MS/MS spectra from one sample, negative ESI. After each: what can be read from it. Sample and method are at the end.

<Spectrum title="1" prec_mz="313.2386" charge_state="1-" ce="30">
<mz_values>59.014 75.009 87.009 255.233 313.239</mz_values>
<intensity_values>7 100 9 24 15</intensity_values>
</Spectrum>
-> Ion C18H33O4-, likely [M-H]- of C18H34O4; structure open. RT = 483 s.
Peak assignments: 59.014 C2H3O2- | 75.009 C2H3O3- | 87.009 C3H3O3- | 255.233 C16H31O2- (C2H2O2 lost) | 313.239 C18H33O4- precursor
Possible structures for C18H34O4 [M-H]- (probability): 2-hexadecanoyloxyacetic acid, CCCCCCCCCCCCCCCC(=O)OCC(=O)O: 0.31 | not listed: 0.69

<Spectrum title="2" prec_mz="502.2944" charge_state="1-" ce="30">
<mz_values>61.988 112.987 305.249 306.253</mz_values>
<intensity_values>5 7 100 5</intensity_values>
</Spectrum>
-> lysophosphatidylethanolamine; LPE 20:3; C25H46NO7P; [M-H]-. The chain is known only by its carbons and double bonds. RT = 239 s.
Peak assignments: 305.249 C20H33O2-

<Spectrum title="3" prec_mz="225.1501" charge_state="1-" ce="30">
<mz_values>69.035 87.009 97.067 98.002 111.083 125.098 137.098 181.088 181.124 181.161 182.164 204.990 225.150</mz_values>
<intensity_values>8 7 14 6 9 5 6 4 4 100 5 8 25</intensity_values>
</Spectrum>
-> Ion C13H21O3-, likely [M-H]- of C13H22O3; structure open. RT = 147 s.
Peak assignments: 69.035 C4H5O- | 87.009 C3H3O3- | 97.067 C6H9O- | 125.098 C8H13O- | 137.098 C9H13O- (C4H8O2 lost) | 181.088 C10H13O3- (C3H8 lost) | 181.124 C11H17O2- (C2H4O lost) | 181.161 C12H21O- (CO2 lost) | 225.150 C13H21O3- precursor
Possible structures for C13H22O3 [M-H]- (probability): 3-(7-methyloctyl)oxolane-2,5-dione, CC(C)CCCCCCC1CC(=O)OC1=O: 0.09 | 3-(4,6-dimethylheptan-2-yl)oxolane-2,5-dione, CC(C)CC(C)CC(C)C1CC(=O)OC1=O: 0.05 | 3-nonan-4-yloxolane-2,5-dione, CCCCCC(CCC)C1CC(=O)OC1=O: 0.03 | 3-(2,4-dimethylheptyl)oxolane-2,5-dione, CCCC(C)CC(C)CC1CC(=O)OC1=O: 0.03 | not listed: 0.80

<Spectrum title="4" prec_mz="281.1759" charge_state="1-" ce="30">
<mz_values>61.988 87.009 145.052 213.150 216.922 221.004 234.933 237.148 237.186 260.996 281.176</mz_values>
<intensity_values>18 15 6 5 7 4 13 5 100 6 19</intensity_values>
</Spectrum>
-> Composition C16H25O4-; not identified further. RT = 146 s.
Peak assignments: 87.009 C3H3O3- | 145.052 C6H9O4- | 213.150 C12H21O3- (C4H4O lost) | 237.186 C15H25O2- (CO2 lost) | 281.176 C16H25O4- precursor

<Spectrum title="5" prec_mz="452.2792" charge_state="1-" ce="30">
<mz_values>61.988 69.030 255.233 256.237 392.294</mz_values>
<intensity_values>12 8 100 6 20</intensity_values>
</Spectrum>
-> Composition C21H43NO7P-; not identified further. Likely class: Glycerophospholipids. RT = 274 s.
Peak assignments: 255.233 C16H31O2-

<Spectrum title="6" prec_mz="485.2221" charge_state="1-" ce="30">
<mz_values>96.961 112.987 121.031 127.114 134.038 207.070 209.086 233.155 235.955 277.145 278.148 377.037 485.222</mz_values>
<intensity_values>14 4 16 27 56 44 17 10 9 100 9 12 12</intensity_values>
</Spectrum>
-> Composition C24H37O8S-; not identified further. RT = 154 s.
Peak assignments: 96.961 HO4S- | 121.031 C7H5O2- | 134.038 C8H6O2-• | 207.070 C8H15O4S- | 209.086 C8H17O4S- | 233.155 C15H21O2- | 277.145 C16H21O4- | 485.222 C24H37O8S- precursor

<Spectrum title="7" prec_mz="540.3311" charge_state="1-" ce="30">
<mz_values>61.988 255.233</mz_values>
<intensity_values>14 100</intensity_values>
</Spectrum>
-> Composition C25H51NO9P-; not identified further. RT = 253 s.
Peak assignments: 255.233 C16H31O2-

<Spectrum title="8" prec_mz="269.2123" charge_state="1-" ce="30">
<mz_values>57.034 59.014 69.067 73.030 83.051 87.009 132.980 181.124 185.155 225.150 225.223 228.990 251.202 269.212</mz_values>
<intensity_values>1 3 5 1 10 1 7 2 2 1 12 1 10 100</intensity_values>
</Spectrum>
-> Ion C16H29O3-, likely [M-H]- of C16H30O3; structure open. Likely class: Fatty Acyls. RT = 214 s.
Peak assignments: 57.034 C3H5O- | 59.014 C2H3O2- | 73.030 C3H5O2- | 83.051 C5H7O- | 87.009 C3H3O3- | 181.124 C11H17O2- (C5H12O lost) | 185.155 C11H21O2- (C5H8O lost) | 225.150 C13H21O3- (C3H8 lost) | 225.223 C15H29O- (CO2 lost) | 251.202 C16H27O2- (H2O lost) | 269.212 C16H29O3- precursor
Possible structures for C16H30O3 [M-H]- (probability): 6-oxohexadecanoic acid, CCCCCCCCCCC(=O)CCCCC(=O)O (in silico): 0.08 | not listed: 0.92

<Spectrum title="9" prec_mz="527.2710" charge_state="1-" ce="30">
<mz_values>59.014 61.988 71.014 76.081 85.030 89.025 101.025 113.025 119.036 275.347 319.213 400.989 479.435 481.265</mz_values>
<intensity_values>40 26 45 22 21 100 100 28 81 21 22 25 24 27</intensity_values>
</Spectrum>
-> Composition C23H43O13-; not identified further. RT = 137 s.
Peak assignments: 59.014 C2H3O2- | 71.014 C3H3O2- | 85.030 C4H5O2- | 89.025 C3H5O3- | 101.025 C4H5O3- | 113.025 C5H5O3- | 119.036 C4H7O4- | 319.213 C16H31O6- | 481.265 C22H41O11- (CH2O2 lost)

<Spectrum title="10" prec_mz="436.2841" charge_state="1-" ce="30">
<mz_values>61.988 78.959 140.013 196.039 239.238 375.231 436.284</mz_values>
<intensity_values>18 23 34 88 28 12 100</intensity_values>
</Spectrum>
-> Composition C21H43NO6P-; not identified further. RT = 344 s.
Peak assignments: 78.959 O3P- | 140.013 C2H7NO4P- | 196.039 C5H11NO5P- | 239.238 C16H31O- | 375.231 C19H36O5P- (C2H7NO lost) | 436.284 C21H43NO6P- precursor

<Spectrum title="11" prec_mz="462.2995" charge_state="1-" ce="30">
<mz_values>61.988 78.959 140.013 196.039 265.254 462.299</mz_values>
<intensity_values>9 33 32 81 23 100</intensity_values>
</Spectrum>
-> Composition C23H45NO6P-; not identified further. Likely class: Glycerophospholipids. RT = 356 s.
Peak assignments: 78.959 O3P- | 140.013 C2H7NO4P- | 196.039 C5H11NO5P- | 265.254 C18H33O- | 462.299 C23H45NO6P- precursor

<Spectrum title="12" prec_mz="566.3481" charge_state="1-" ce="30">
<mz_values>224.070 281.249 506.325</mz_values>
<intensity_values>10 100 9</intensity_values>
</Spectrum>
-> Lipid: LPC 18:1 (C26H52NO7P, [M+HCOO]-). Double-bond position and branching are not determined. RT = 300 s.
Peak assignments: 224.070 C7H15NO5P- | 281.249 C18H33O2- | 506.325 C25H49NO7P- (C2H4O2 lost)

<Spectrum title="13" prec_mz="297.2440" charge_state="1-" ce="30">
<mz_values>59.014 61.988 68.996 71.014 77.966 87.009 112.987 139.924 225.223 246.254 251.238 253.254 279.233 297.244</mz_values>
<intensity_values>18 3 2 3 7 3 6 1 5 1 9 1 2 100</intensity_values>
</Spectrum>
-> Composition C18H33O3-; not identified further. RT = 380 s.
Peak assignments: 59.014 C2H3O2- | 71.014 C3H3O2- | 87.009 C3H3O3- | 225.223 C15H29O- (C3H4O2 lost) | 251.238 C17H31O- (CH2O2 lost) | 253.254 C17H33O- (CO2 lost) | 279.233 C18H31O2- (H2O lost) | 297.244 C18H33O3- precursor

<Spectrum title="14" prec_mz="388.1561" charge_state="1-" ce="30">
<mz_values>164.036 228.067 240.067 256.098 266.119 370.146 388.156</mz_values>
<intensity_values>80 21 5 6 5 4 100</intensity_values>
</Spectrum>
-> Ion C24H22NO4-, likely [M-H]- of C24H23NO4; structure open. RT = 146 s.
Peak assignments: 164.036 C8H6NO3- | 228.067 C13H10NO3- | 240.067 C14H10NO3- | 256.098 C15H14NO3- | 266.119 C17H16NO2- | 370.146 C24H20NO3- (H2O lost) | 388.156 C24H22NO4- precursor

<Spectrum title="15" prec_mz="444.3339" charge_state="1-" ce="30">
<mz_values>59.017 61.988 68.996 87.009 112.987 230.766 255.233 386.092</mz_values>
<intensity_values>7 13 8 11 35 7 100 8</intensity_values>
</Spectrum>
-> Composition C24H46NO6-; not identified further. RT = 260 s.
Peak assignments: 87.009 C3H3O3- | 255.233 C16H31O2-

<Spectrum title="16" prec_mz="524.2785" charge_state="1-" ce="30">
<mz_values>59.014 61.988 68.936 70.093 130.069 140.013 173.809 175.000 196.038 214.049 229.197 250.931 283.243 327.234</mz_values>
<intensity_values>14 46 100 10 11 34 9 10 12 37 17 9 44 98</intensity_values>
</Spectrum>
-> Lipid: LPE 22:6 (C27H44NO7P, [M-H]-). RT = 187 s.
Peak assignments: 59.014 C2H3O2- | 140.013 C2H7NO4P- | 196.038 C5H11NO5P- | 214.049 C5H13NO6P- | 229.197 C17H25- | 283.243 C21H31- | 327.234 C22H31O2-

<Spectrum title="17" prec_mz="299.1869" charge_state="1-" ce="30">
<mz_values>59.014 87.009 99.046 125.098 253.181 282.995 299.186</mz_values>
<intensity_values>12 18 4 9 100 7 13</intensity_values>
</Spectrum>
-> Composition C16H27O5-; not identified further. RT = 147 s.
Peak assignments: 59.014 C2H3O2- | 87.009 C3H3O3- | 125.098 C8H13O- | 253.181 C15H25O3- (CH2O2 lost) | 299.186 C16H27O5- precursor

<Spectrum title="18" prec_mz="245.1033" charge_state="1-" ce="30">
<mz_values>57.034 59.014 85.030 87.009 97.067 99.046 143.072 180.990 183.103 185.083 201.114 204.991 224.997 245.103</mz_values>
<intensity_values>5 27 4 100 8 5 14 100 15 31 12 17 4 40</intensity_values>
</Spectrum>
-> Composition C11H17O6-; not identified further. RT = 181 s.
Peak assignments: 57.034 C3H5O- | 59.014 C2H3O2- | 85.030 C4H5O2- | 87.009 C3H3O3- | 97.067 C6H9O- | 143.072 C7H11O3- | 183.103 C10H15O3- (CH2O3 lost) | 185.083 C9H13O4- (C2H4O2 lost) | 201.114 C10H17O4- (CO2 lost) | 245.103 C11H17O6- precursor

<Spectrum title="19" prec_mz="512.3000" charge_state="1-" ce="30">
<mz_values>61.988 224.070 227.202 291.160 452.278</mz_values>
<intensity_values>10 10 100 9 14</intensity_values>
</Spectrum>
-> Fragments are those of a lysophosphatidylcholine. Mass fits LPC 14:0, C22H46NO7P, as [M+HCOO]-. RT = 191 s.
Peak assignments: 224.070 C7H15NO5P- | 227.202 C14H27O2- | 452.278 C21H43NO7P- (C2H4O2 lost)

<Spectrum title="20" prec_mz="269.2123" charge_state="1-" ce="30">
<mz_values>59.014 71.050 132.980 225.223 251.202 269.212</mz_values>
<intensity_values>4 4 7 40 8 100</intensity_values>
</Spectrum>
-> Ion C16H29O3-, likely [M-H]- of C16H30O3; structure open. RT = 280 s.
Peak assignments: 59.014 C2H3O2- | 71.050 C4H7O- | 225.223 C15H29O- (CO2 lost) | 251.202 C16H27O2- (H2O lost) | 269.212 C16H29O3- precursor
Possible structures for C16H30O3 [M-H]- (probability): 4-keto palmitic acid, CCCCCCCCCCCCC(=O)CCC(=O)O: 0.24 | 14-oxohexadecanoic acid, CCC(=O)CCCCCCCCCCCCC(=O)O: 0.09 | not listed: 0.67

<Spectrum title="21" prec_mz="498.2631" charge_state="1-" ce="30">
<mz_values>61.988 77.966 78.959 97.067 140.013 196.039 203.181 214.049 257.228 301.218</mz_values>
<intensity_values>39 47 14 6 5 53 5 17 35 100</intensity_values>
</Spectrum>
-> Level 3: LPE 20:5 | C25H42NO7P | [M-H]-. The chain is known only by its carbons and double bonds. RT = 177 s.
Peak assignments: 78.959 O3P- | 140.013 C2H7NO4P- | 196.039 C5H11NO5P- | 203.181 C15H23- | 214.049 C5H13NO6P- | 257.228 C19H29- | 301.218 C20H29O2-

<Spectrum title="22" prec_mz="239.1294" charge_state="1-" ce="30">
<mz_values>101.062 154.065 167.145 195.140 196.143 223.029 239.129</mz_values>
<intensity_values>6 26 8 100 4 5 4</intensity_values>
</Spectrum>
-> Ion C13H19O4-, likely [M-H]- of C13H20O4; structure open. RT = 136 s.
Peak assignments: 101.062 C5H9O2- | 154.065 C8H10O3-• | 167.145 C11H19O- (C2O3 lost) | 195.140 C12H19O2- (CO2 lost) | 239.129 C13H19O4- precursor
Possible structures for C13H20O4 [M-H]- (probability): CC(C)CC(=O)C1=C(O)C(CC(C)C)OC1=O: 0.07 | CC(C)(C)C(=O)C1(O)OC(=O)C=C1C(C)(C)C (in silico): 0.07 | not listed: 0.86

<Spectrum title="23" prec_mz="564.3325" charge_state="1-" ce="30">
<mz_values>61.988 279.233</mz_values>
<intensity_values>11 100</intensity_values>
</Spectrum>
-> Composition C27H51NO9P-; not identified further. Likely class: Glycerophospholipids. RT = 206 s.
Peak assignments: 279.233 C18H31O2-

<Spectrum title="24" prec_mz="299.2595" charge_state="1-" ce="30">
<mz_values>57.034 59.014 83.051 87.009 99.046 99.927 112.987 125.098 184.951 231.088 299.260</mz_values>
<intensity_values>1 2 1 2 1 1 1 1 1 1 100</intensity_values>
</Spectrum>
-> Composition C18H35O3-; not identified further. RT = 222 s.
Peak assignments: 57.034 C3H5O- | 59.014 C2H3O2- | 83.051 C5H7O- | 87.009 C3H3O3- | 125.098 C8H13O- | 299.260 C18H35O3- precursor

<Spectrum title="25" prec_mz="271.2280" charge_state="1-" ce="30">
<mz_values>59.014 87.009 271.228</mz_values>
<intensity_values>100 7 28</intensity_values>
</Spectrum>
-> Composition C16H31O3-; not identified further. RT = 322 s.
Peak assignments: 59.014 C2H3O2- | 87.009 C3H3O3- | 271.228 C16H31O3- precursor

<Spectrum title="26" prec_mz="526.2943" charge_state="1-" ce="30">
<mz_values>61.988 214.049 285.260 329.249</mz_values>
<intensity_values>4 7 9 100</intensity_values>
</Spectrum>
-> LPE 22:5, C27H46NO7P, [M-H]-; lysophosphatidylethanolamine by its class-specific fragments. RT = 210 s.
Peak assignments: 214.049 C5H13NO6P- | 285.260 C21H33- | 329.249 C22H33O2-

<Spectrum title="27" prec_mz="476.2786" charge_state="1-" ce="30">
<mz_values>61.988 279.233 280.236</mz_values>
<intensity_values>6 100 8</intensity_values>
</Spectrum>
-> Lipid: LPE 18:2 (C23H44NO7P, [M-H]-). RT = 214 s.
Peak assignments: 279.233 C18H31O2-

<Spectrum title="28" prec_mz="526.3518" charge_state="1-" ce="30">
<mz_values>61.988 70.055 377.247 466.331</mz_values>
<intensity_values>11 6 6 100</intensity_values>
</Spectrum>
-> Composition C25H53NO8P-; not identified further. Likely class: Glycerophospholipids. RT = 341 s.
Peak assignments: 377.247 C19H38O5P- | 466.331 C23H49NO6P- (C2H4O2 lost)

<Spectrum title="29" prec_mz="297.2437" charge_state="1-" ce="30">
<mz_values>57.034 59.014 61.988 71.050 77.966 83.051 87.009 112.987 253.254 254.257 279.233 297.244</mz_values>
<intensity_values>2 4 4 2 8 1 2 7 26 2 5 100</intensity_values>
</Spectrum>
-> Composition C18H33O3-; not identified further. RT = 454 s.
Peak assignments: 57.034 C3H5O- | 59.014 C2H3O2- | 71.050 C4H7O- | 83.051 C5H7O- | 87.009 C3H3O3- | 253.254 C17H33O- (CO2 lost) | 279.233 C18H31O2- (H2O lost) | 297.244 C18H33O3- precursor

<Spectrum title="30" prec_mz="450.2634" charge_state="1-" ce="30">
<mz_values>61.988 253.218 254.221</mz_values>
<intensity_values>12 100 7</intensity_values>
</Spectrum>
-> Level 3: LPE 16:1 | C21H42NO7P | [M-H]-. The chain is known only by its carbons and double bonds. RT = 197 s.
Peak assignments: 253.218 C16H29O2-

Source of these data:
Organism or sample type: Homo sapiens
Instrument: Thermo Q Exactive Orbitrap
Run details: extract: methanol/MTBE/water lipid extraction (upper MTBE phase); material: pancreatic cancer cells; strain: MiaPaCa-2; chromatography: Reversed phase; Cadenza CD-C18 HPLC column (3.0 μm) 2.0 mm i.d. x 150 mm length (Imtakt, CD025)
Data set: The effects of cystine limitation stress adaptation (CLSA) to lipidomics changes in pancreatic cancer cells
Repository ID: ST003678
